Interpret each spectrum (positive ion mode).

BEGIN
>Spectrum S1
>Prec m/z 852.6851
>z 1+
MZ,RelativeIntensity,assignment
184.0735,999,C5H15NO4P+
198.9746,33,
282.3429,32,
602.5566,33,
687.2245,35,
711.6270,59,C47H83O4+
812.2682,39,
852.6746,58,precursor
END
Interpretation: Level 3: PC O-42:4 | C50H94NO7P | [M+H]+. Only the total of carbons and double bonds is known.

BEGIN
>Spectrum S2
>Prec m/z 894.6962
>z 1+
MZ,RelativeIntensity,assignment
184.0734,999,C5H15NO4P+
894.6871,33,precursor
END
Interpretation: Fragments are those of a phosphatidylcholine. Mass fits PC 44:4, C52H96NO8P, as [M+H]+.

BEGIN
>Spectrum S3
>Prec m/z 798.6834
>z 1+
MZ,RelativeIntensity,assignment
72.9139,38,
115.0611,39,
154.9273,38,
158.0288,40,C2H8NO7+
196.1979,35,
250.2539,59,C17H32N+
252.2697,48,C17H34N+
264.2686,999,C18H34N+
278.2840,44,C19H36N+
333.8309,45,
380.8925,40,
618.6149,187,
780.6689,76,C47H90NO7+ (H2O lost)
END
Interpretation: Fragments are those of a hexosylceramide. Mass fits HexCer 18:1;O2/23:0, C47H91NO8, as [M+H]+.

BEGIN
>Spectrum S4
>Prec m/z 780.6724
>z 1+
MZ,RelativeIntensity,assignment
164.0082,31,
250.2524,138,C17H32N+
252.2699,113,
264.2683,999,C18H34N+
282.2783,37,
600.6074,35,
602.6190,38,
618.6277,42,
737.5318,36,
780.6730,38,precursor
END
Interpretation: C47H90NO7+; most likely C47H91NO8 as [M+H-H2O]+. No structure assigned. Class: Sphingolipids. (p = 0.98).

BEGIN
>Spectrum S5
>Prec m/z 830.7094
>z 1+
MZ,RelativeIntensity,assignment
60.0447,153,C2H6NO+
184.0734,52,
264.2685,130,C18H34N+
265.2535,49,C18H33O+
282.2790,245,C18H36NO+
300.2897,216,C18H38NO2+
318.3000,102,C18H40NO3+
368.3887,59,C24H50NO+
632.6354,111,C42H82NO2+
650.6448,999,C42H84NO3+
668.6545,278,C42H86NO4+
END
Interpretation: C48H96NO9+; most likely C48H95NO9 as [M+H]+. No structure assigned. Class: Fatty Acyls. (p = 0.98).

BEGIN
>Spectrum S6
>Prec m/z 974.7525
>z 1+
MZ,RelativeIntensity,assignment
87.0916,37,
252.2692,71,C17H34N+
264.2686,999,C18H34N+
282.2800,83,C18H36NO+
614.6271,64,
632.6353,432,C42H82NO2+
956.7536,40,
END
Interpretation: C54H104NO13+; most likely C54H103NO13 as [M+H]+. No structure assigned. Class: Sphingolipids. (p = 1.00).

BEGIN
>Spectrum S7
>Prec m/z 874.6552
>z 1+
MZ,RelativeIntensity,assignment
83.0857,33,
109.1011,49,C8H13+
689.6445,999,C45H85O4+
690.6494,31,
END
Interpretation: Fragments are those of a phosphatidylserine. Mass fits PS 42:1, C48H92NO10P, as [M+H]+.

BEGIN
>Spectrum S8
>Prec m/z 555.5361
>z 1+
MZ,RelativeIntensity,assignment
57.0339,176,C3H5O+
57.0702,239,C4H9+
71.0856,322,C5H11+
75.0441,63,C3H7O2+
83.0854,42,C6H11+
85.1013,212,C6H13+
95.0856,57,C7H11+
99.1171,46,C7H15+
133.0859,43,
165.0625,34,
239.2374,48,C16H31O+
299.2486,34,
313.2737,999,C19H37O3+
323.9933,38,
383.0447,40,
537.5215,160,
END
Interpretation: The ion is C35H71O4+. Class: Glycerolipids. (p = 1.00).

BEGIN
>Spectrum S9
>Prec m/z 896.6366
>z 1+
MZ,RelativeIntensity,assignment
87.9253,53,
120.9658,71,
128.8269,53,
184.0725,165,
207.9982,999,C3H8NNaO6P+
209.0990,54,
247.1074,46,C9H21NaO4P+
357.7841,53,
689.6489,104,
END
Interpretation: [M+Na]+ of PS 42:1, C48H92NO10P. (p = 0.97).

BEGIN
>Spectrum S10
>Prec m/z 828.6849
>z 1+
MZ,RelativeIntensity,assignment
184.0734,999,C5H15NO4P+
610.4913,30,
END
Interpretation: Lipid: PC O-40:2 (C48H94NO7P, [M+H]+).

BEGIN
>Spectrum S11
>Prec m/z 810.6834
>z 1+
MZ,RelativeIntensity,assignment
59.0498,37,
64.9554,34,
73.0565,31,
119.9818,40,
252.2686,171,C17H34N+
264.2685,999,C18H34N+
282.2790,38,
538.7404,44,
630.6188,359,C42H80NO2+
632.6179,53,
690.6681,41,
694.9374,49,
722.2618,42,
END
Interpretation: Fragments are those of a hexosylceramide. Mass fits HexCer 18:1;O2/24:1, C48H91NO8, as [M+H]+.

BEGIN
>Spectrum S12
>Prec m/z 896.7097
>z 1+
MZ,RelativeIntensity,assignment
120.9660,34,
184.0735,999,C5H15NO4P+
207.9980,394,
539.2098,32,
816.8440,36,
END
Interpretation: phosphatidylcholine; PC 44:3; C52H98NO8P; [M+H]+. Only the total of carbons and double bonds is known.

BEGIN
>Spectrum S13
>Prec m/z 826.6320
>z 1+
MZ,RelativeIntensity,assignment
337.8051,65,
397.3670,484,C25H49O3+
481.8046,71,
664.3506,73,
685.6124,999,C45H81O4+
END
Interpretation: Fragments are those of a phosphatidylethanolamine. Mass fits PE 42:3, C47H88NO8P, as [M+H]+. Only the total of carbons and double bonds is known.

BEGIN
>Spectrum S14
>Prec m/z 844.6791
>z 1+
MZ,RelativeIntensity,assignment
184.0736,999,C5H15NO4P+
END
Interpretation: Lipid: PC 40:1 (C48H94NO8P, [M+H]+).

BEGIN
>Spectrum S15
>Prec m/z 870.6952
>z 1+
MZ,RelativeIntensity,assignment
184.0734,999,C5H15NO4P+
END
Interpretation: C50H97NO8P+; most likely C50H96NO8P as [M+H]+. No structure assigned. (p = 0.96).

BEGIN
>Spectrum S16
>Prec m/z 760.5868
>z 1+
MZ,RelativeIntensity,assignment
59.0495,39,
184.0736,999,C5H15NO4P+
210.9011,37,
216.9468,36,
485.0708,41,
531.8607,37,
537.5599,36,
541.6225,40,
563.9474,38,
749.1706,37,
END
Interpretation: PC 34:1, C42H82NO8P, [M+H]+; phosphatidylcholine by its class-specific fragments.

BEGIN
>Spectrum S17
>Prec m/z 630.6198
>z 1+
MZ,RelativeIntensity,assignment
252.2693,80,C17H34N+
264.2687,999,C18H34N+
282.2806,120,
630.6170,80,precursor
END
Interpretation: ceramide; Cer 18:1;O2/24:1; C42H81NO3; [M+H-H2O]+.

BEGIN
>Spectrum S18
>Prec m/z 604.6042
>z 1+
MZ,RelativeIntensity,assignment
252.2682,79,C17H34N+
264.2686,999,C18H34N+
282.2789,134,C18H36NO+
604.6083,83,precursor
END
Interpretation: Cer 18:1;O2/22:0, C40H79NO3, [M+H-H2O]+; ceramide by its class-specific fragments.

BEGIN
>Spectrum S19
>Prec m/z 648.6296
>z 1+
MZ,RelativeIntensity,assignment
252.2688,89,C17H34N+
264.2687,999,C18H34N+
282.2793,141,C18H36NO+
612.6099,34,
630.6196,95,C42H80NO2+ (H2O lost)
END
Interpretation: Head-group and chain ions give ceramide: Cer 18:1;O2/24:1, C42H81NO3, [M+H]+.

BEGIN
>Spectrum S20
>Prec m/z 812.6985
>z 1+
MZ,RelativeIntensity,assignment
252.2688,75,C17H34N+
264.2686,999,C18H34N+
282.2784,92,C18H36NO+
614.6269,96,
632.6331,161,C42H82NO2+
794.6844,102,C48H92NO7+ (H2O lost)
END
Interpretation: hexosylceramide; HexCer 18:1;O2/24:0; C48H93NO8; [M+H]+.

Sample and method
Organism or sample type: Homo sapiens
MS platform: Thermo Q Exactive Orbitrap
Strain: LNCaP AI
Material: LNCaP AI cells
Method: positive polarity, reversed-phase C18
Extract: butanol-methanol (1:1)
Sample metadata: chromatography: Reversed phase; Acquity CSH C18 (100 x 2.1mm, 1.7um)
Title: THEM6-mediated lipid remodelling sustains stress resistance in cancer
